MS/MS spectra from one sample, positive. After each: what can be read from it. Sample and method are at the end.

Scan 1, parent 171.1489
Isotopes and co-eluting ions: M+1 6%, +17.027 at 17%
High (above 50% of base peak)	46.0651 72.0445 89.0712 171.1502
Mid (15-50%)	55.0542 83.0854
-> C9H18N2O, seen as [M+H]+; assigned to 3-Cyclohexyl-1,1-dimethylurea, CN(C)C(=O)NC1CCCCC1. Likely class: Organic carbonic acids and derivatives. Confidence 0.92. RT 12.4 min. Energy setting: 50.
Possible structures for C9H18N2O [M+H]+ (probability): 3-Cyclohexyl-1,1-dimethylurea, CN(C)C(=O)NC1CCCCC1 (92%); not listed (8%)
Assigned peaks: 46.0651 C2H8N+; 55.0542 C4H7+; 72.0445 C3H6NO+ loss of C6H13N; 83.0854 C6H11+ from *C1CCCCC1; 89.0712 C3H9N2O+ loss of C6H10; 171.1502 precursor

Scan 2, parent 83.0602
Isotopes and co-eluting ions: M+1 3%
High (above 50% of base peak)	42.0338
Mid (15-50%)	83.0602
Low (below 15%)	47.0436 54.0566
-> Ion formula C4H7N2+; adduct and structure open. Confidence 1.00. RT 12.4 min. Energy setting: 50.
Assigned peaks: 42.0338 C2H4N+ loss of C2H3N; 83.0602 precursor

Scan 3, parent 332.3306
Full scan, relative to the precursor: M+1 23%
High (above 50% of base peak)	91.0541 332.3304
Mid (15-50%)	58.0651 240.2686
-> Ion formula C23H42N+; adduct and structure open. Likely class: Benzene and substituted derivatives. Confidence 1.00. RT 12.4 min. Energy setting: 50.
Assigned peaks: 58.0651 C3H8N+; 91.0541 C7H7+; 240.2686 C16H34N+ loss of C7H8; 332.3304 precursor

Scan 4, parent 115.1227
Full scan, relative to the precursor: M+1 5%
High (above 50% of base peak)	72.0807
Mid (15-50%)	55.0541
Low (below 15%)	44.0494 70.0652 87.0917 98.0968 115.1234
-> Ion C6H15N2+, likely [M+H]+ of C6H14N2; structure open. Confidence 0.74. RT 12.4 min. Energy setting: 50.
Possible structures for C6H14N2 [M+H]+ (probability): 2,4,5-trimethylimidazolidine, CC1NC(C)C(C)N1 (5%); 2-methyl-1,3-diazepane, CC1NCCCCN1 (4%); N'-ethenylbutane-1,4-diamine, C=CNCCCCN (4%); 2-(aziridin-1-yl)-2-methylpropan-1-amine, CC(C)(CN)N1CC1 (3%); not listed (84%)
Assigned peaks: 44.0494 C2H6N+ loss of C4H9N; 55.0541 C4H7+ loss of C2H8N2; 70.0652 C4H8N+ loss of C2H7N; 72.0807 C4H10N+ loss of C2H5N; 87.0917 C4H11N2+ loss of C2H4; 115.1234 precursor

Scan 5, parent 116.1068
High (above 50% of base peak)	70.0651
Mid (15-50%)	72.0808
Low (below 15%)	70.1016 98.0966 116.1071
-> Ion formula C6H14NO+; adduct and structure open. Confidence 1.00. RT 12.4 min. Energy setting: 50.
Assigned peaks: 70.0651 C4H8N+ loss of C2H6O; 72.0808 C4H10N+ loss of C2H4O; 98.0966 C6H12N+ loss of H2O; 116.1071 precursor

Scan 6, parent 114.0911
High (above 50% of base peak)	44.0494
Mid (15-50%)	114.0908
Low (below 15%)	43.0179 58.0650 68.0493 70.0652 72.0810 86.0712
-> Ion formula C6H12NO+; adduct and structure open. Confidence 0.97. RT 12.4 min. Energy setting: 50.
Assigned peaks: 43.0179 C2H3O+ loss of C4H9N; 44.0494 C2H6N+ loss of C4H6O; 58.0650 C3H8N+ loss of C3H4O; 68.0493 C4H6N+ loss of C2H6O; 70.0652 C4H8N+ loss of C2H4O; 72.0810 C4H10N+ loss of C2H2O; 114.0908 precursor

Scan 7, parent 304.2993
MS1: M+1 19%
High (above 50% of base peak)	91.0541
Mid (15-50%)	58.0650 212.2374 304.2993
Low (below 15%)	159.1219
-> [M]+ of C21H38N: Benzododecinium, CCCCCCCCCCCC[N+](C)(C)Cc1ccccc1, or an isomer much like it. Likely class: Benzene and substituted derivatives. Confidence 0.97. RT 12.5 min. Energy setting: 50.
Possible structures for C21H38N [M]+ (probability): Benzododecinium, CCCCCCCCCCCC[N+](C)(C)Cc1ccccc1 (97%); not listed (3%)
Assigned peaks: 58.0650 C3H8N+; 91.0541 C7H7+; 212.2374 C14H30N+ loss of C7H8; 304.2993 precursor

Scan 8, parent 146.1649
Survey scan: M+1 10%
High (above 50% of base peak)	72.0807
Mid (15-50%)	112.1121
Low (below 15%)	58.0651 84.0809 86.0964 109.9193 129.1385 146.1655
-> Neutral formula C7H19N3 ([M+H]+); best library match spermidine, SMILES C(CN)CNCCCCN. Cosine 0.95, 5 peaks. RT 12.5 min. Energy setting: 50.
Assigned peaks: 58.0651 C3H8N+ loss of C4H12N2; 72.0807 C4H10N+ from *CCCCN; 129.1385 C7H17N2+ loss of NH3; 146.1655 precursor

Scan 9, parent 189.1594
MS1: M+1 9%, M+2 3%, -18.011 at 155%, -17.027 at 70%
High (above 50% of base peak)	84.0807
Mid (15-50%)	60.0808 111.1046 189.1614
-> Ion formula C9H21N2O2+; adduct and structure open. Confidence 1.00. RT 12.5 min. Energy setting: 50.
Assigned peaks: 60.0808 C3H10N+; 84.0807 C5H10N+; 189.1614 precursor

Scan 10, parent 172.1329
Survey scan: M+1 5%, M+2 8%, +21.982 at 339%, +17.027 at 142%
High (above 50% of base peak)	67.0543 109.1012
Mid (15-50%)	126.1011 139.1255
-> Ion formula C9H18NO2+; adduct and structure open. Likely class: Carboxylic acids and derivatives. Confidence 1.00. RT 12.5 min. Energy setting: 50.
Assigned peaks: 67.0543 C5H7+; 109.1012 C8H13+ loss of CH5NO2

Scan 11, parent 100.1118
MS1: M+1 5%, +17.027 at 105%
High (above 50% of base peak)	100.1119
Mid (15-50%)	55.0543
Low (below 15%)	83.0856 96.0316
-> Ion formula C6H14N+; adduct and structure open. Confidence 1.00. RT 12.5 min. Energy setting: 50.
Assigned peaks: 55.0543 C4H7+ loss of C2H7N; 83.0856 C6H11+ loss of NH3; 100.1119 precursor

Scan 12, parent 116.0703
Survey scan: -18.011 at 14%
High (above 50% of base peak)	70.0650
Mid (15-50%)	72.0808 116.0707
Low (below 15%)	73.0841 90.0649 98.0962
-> C5H9NO2, seen as [M+H]+; assigned to Proline, O=C(O)C1CCCN1. Likely class: Carboxylic acids and derivatives. Confidence 0.95. RT 12.5 min. Energy setting: 50.
Possible structures for C5H9NO2 [M+H]+ (probability): Proline, O=C(O)C1CCCN1 (95%); not listed (5%)
Assigned peaks: 70.0650 C4H8N+ pyrrolinium (proline/pyrrolidine immonium); 72.0808 C4H10N+ loss of CO2; 116.0707 precursor

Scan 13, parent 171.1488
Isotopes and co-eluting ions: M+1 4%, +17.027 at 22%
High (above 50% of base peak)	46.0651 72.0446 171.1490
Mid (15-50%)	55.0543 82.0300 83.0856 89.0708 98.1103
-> C9H18N2O, seen as [M+H]+; assigned to 3-Cyclohexyl-1,1-dimethylurea, CN(C)C(=O)NC1CCCCC1. Confidence 0.91. RT 12.5 min. Energy setting: 50.
Possible structures for C9H18N2O [M+H]+ (probability): 3-Cyclohexyl-1,1-dimethylurea, CN(C)C(=O)NC1CCCCC1 (91%); not listed (9%)
Assigned peaks: 46.0651 C2H8N+; 55.0543 C4H7+; 72.0446 C3H6NO+ loss of C6H13N; 83.0856 C6H11+ from *C1CCCCC1; 89.0708 C3H9N2O+ loss of C6H10; 171.1490 precursor

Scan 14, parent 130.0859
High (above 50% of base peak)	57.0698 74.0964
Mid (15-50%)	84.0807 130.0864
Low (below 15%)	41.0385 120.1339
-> Ion C6H12NO2+, likely [M+H]+ of C6H11NO2; structure open. Confidence 0.96. RT 12.5 min. Energy setting: 50.
Possible structures for C6H11NO2 [M+H]+ (probability): Pipecolic acid, O=C(O)C1CCCCN1 (21%); 2-imino-4-methylpentanoic acid, CC(C)CC(=N)C(=O)O (3%); not listed (76%)
Assigned peaks: 41.0385 C3H5+ loss of C3H7NO2; 57.0698 C4H9+ loss of C2H3NO2; 74.0964 C4H12N+ loss of C2O2; 84.0807 C5H10N+ loss of CH2O2; 130.0864 precursor

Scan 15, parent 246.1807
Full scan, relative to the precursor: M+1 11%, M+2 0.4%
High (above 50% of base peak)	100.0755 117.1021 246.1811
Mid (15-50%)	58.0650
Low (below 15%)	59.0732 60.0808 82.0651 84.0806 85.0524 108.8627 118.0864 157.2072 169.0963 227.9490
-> Ion formula C11H24N3O3+; adduct and structure open. Likely class: Carboxylic acids and derivatives. Confidence 1.00. RT 12.5 min. Energy setting: 50.
Possible structures for C11H24N3O3 [M]+ (probability): C[N+](C)(C)CC(=O)NCCCCC(N)C(=O)O (22%); C[N+](C)(C)CC(=O)NC(CCCCN)C(=O)O (in silico) (12%); not listed (66%)
Assigned peaks: 58.0650 C3H8N+; 60.0808 C3H10N+; 84.0806 C5H10N+; 100.0755 C5H10NO+; 117.1021 C5H13N2O+; 118.0864 C5H12NO2+; 246.1811 precursor

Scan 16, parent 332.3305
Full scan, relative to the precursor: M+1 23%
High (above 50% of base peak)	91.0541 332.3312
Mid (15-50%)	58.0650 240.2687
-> Ion formula C23H42N+; adduct and structure open. Likely class: Benzene and substituted derivatives. Confidence 1.00. RT 12.5 min. Energy setting: 50.
Assigned peaks: 58.0650 C3H8N+; 91.0541 C7H7+; 240.2687 C16H34N+ loss of C7H8; 332.3312 precursor

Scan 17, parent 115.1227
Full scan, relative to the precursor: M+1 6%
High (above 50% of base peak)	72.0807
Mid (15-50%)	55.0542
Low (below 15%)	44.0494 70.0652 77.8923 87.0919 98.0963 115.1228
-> Ion C6H15N2+, likely [M+H]+ of C6H14N2; structure open. Confidence 0.74. RT 12.5 min. Energy setting: 50.
Possible structures for C6H14N2 [M+H]+ (probability): 2,4,5-trimethylimidazolidine, CC1NC(C)C(C)N1 (5%); 2-methyl-1,3-diazepane, CC1NCCCCN1 (4%); N'-ethenylbutane-1,4-diamine, C=CNCCCCN (4%); 2-(aziridin-1-yl)-2-methylpropan-1-amine, CC(C)(CN)N1CC1 (3%); not listed (84%)
Assigned peaks: 44.0494 C2H6N+ loss of C4H9N; 55.0542 C4H7+ loss of C2H8N2; 70.0652 C4H8N+ loss of C2H7N; 72.0807 C4H10N+ loss of C2H5N; 87.0919 C4H11N2+ loss of C2H4; 98.0963 C6H12N+ loss of NH3; 115.1228 precursor

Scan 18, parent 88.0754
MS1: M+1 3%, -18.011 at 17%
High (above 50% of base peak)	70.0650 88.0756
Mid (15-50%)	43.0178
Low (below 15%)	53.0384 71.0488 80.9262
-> Ion formula C4H10NO+; adduct and structure open. Confidence 1.00. RT 12.5 min. Energy setting: 50.
Assigned peaks: 43.0178 C2H3O+ loss of C2H7N; 53.0384 C4H5+ loss of H2O + NH3; 70.0650 C4H8N+ loss of H2O; 71.0488 C4H7O+ loss of NH3; 88.0756 precursor

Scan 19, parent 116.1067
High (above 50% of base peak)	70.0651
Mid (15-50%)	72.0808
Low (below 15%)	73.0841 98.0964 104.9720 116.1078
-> Ion formula C6H14NO+; adduct and structure open. Confidence 1.00. RT 12.5 min. Energy setting: 50.
Assigned peaks: 70.0651 C4H8N+ loss of C2H6O; 72.0808 C4H10N+ loss of C2H4O; 98.0964 C6H12N+ loss of H2O; 116.1078 precursor

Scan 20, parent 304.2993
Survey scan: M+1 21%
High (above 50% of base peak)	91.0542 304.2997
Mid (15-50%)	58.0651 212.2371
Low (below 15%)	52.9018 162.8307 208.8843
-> Ion formula C21H38N+; adduct and structure open. Likely class: Benzene and substituted derivatives. Confidence 1.00. RT 12.5 min. Energy setting: 50.
Assigned peaks: 58.0651 C3H8N+; 91.0542 C7H7+; 212.2371 C14H30N+ loss of C7H8; 304.2997 precursor

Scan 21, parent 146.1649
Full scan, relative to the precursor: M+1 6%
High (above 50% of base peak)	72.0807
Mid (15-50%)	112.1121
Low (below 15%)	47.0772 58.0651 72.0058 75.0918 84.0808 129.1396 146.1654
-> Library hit: spermidine; C7H19N3; [M+H]+; NCCCCNCCCN. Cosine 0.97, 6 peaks. RT 12.5 min. Energy setting: 50.
Assigned peaks: 58.0651 C3H8N+ loss of C4H12N2; 72.0807 C4H10N+ from *CCCCN; 75.0918 C3H11N2+ loss of C4H9N; 146.1654 precursor

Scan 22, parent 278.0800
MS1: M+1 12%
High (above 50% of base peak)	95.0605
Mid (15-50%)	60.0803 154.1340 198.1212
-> Ion C9H16N3O5S+, likely [M]+ of C9H16N3O5S; structure open. Likely class: Carboxylic acids and derivatives. Confidence 0.93. RT 12.5 min. Energy setting: 50.
Possible structures (probability): C[N+](C)(C)C(Cc1cnc(S(=O)(=O)O)[nH]1)C(=O)[O-] as [M]+ (15%); C[N+](C)(C)C(Cc1cn(S(=O)(=O)O)cn1)C(=O)O as [M]+ (in silico) (9%); not listed (76%)
Assigned peaks: 60.0803 C3H10N+; 95.0605 C5H7N2+; 154.1340 C8H16N3+

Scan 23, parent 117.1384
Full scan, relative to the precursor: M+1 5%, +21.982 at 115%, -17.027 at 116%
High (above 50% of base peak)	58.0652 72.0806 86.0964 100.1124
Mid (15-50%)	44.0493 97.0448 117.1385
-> Ion C6H17N2+, likely [M+H]+ of C6H16N2; structure open. Likely class: Organonitrogen compounds. Confidence 0.73. RT 12.5 min. Energy setting: 50.
Assigned peaks: 44.0493 C2H6N+ loss of C4H11N; 58.0652 C3H8N+ loss of C3H9N; 72.0806 C4H10N+ loss of C2H7N; 86.0964 C5H12N+ loss of CH5N; 100.1124 C6H14N+ loss of NH3; 117.1385 precursor

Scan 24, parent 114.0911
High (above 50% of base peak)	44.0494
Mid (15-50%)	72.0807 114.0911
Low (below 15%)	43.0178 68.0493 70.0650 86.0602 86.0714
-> Ion formula C6H12NO+; adduct and structure open. Confidence 0.97. RT 12.5 min. Energy setting: 50.
Assigned peaks: 43.0178 C2H3O+ loss of C4H9N; 44.0494 C2H6N+ loss of C4H6O; 68.0493 C4H6N+ loss of C2H6O; 70.0650 C4H8N+ loss of C2H4O; 72.0807 C4H10N+ loss of C2H2O; 86.0602 C4H8NO+ loss of C2H4; 114.0911 precursor

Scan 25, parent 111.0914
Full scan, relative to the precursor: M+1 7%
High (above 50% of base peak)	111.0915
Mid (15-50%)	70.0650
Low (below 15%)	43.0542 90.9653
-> Ion formula C6H11N2+; adduct and structure open. Confidence 0.99. RT 12.5 min. Energy setting: 50.
Assigned peaks: 43.0542 C3H7+ loss of C3H4N2; 70.0650 C4H8N+ loss of C2H3N; 111.0915 precursor

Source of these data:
Instrument: Thermo Orbitrap Exploris 240
Run type: pooled QC
Sample: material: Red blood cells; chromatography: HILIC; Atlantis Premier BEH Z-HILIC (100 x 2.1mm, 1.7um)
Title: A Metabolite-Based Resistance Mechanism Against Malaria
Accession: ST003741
